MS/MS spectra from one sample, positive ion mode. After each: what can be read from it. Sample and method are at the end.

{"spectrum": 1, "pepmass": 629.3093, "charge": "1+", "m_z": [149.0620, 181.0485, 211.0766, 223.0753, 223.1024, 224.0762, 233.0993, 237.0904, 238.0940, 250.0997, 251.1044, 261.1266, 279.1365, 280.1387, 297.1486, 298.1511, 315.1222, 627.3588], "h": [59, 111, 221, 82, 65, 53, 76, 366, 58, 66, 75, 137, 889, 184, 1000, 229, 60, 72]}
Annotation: Composition C38H45O8+; not identified further. (p = 0.99). Elutes at 3.1 min.
Peak formulas, by exact mass: 181.0485: C9H9O4+ | 223.0753: C15H11O2+ | 237.0904: C16H13O2+ | 261.1266: C19H17O+ | 279.1365: C19H19O2+ | 297.1486: C19H21O3+ | 315.1222: C18H19O5+

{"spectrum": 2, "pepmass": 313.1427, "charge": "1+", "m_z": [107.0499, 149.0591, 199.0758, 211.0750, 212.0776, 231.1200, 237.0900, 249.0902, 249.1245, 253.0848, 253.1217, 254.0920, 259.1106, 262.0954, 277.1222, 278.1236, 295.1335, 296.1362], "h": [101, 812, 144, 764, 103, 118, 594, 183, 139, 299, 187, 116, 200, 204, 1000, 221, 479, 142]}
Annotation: Composition C19H21O4+; not identified further. (p = 0.99). Elutes at 3.5 min.
Peak formulas, by exact mass: 107.0499: C7H7O+ | 149.0591: C9H9O2+ (C10H12O2 lost) | 199.0758: C13H11O2+ (C6H10O2 lost) | 211.0750: C14H11O2+ (C5H10O2 lost) | 237.0900: C16H13O2+ (C3H8O2 lost) | 249.0902: C17H13O2+ (C2H8O2 lost) | 253.0848: C16H13O3+ (C3H8O lost) | 253.1217: C17H17O2+ (C2H4O2 lost) | 254.0920: C16H14O3+• | 259.1106: C19H15O+ (3 H2O lost) | 277.1222: C19H17O2+ (2 H2O lost) | 295.1335: C19H19O3+ (H2O lost)

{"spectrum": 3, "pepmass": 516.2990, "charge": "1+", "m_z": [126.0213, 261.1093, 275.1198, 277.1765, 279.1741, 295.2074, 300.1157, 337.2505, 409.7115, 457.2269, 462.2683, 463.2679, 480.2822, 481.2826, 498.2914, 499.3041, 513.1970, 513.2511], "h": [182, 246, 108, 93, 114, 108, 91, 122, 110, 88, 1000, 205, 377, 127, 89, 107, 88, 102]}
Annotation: Likely formula C26H45NO7S ([M+H]+, ion C26H46NO7S+). Class: Steroids and steroid derivatives. (p = 0.92). Elutes at 3.8 min.
Peak formulas, by exact mass: 126.0213: C2H8NO3S+ | 279.1741: C20H23O+ | 295.2074: C18H31OS+ | 337.2505: C24H33O+ (C2H13NO6S lost) | 457.2269: C23H37O7S+ (C3H9N lost) | 462.2683: C26H40NO4S+ (3 H2O lost)
Ranked candidates for C26H45NO7S [M+H]+: taurohyocholic acid, CC(CCC(=O)NCCS(=O)(=O)O)C1CCC2C3C(O)C(O)C4CC(O)CCC4(C)C3CCC12C (0.22) | CC(CCC(=O)NCCS(=O)(=O)O)C1CCC2C3(O)CCC4CC(O)CCC4(C)C3CC(O)C12C (0.05) | none of these (0.73)

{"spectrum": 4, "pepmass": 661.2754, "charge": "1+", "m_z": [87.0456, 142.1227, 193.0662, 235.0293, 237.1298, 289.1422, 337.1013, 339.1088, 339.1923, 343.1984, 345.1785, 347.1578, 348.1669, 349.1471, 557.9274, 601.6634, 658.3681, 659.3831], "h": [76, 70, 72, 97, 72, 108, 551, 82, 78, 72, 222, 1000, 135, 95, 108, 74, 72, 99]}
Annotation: Formula only (level 4): C32H39F3N6O4S, [M+H]+. Elutes at 5.8 min.
Peak formulas, by exact mass: 142.1227: C8H16NO+

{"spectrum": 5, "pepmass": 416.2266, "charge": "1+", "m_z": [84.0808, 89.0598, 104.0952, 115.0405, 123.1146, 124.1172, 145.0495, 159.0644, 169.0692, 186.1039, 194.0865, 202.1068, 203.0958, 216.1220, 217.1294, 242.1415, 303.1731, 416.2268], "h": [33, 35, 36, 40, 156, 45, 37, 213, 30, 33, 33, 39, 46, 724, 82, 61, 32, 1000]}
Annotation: Likely formula C20H33NO8 ([M+H]+, ion C20H34NO8+). (p = 0.91). Elutes at 2.4 min.
Peak formulas, by exact mass: 84.0808: C5H10N+ | 89.0598: C4H9O2+ | 145.0495: C6H9O4+ | 159.0644: C7H11O4+ | 202.1068: C9H16NO4+ | 216.1220: C10H18NO4+ | 416.2268: C20H34NO8+ precursor
Ranked candidates for C20H33NO8 [M+H]+: COC(=O)CCC(=O)OCCN1C(C)(C)CC(OC(=O)CCC(=O)O)CC1(C)C (in silico) (0.17) | none of these (0.83)

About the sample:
Organism: Homo sapiens
MS platform: maXis
Material: feces
Data set: Danone fermentation study
Repository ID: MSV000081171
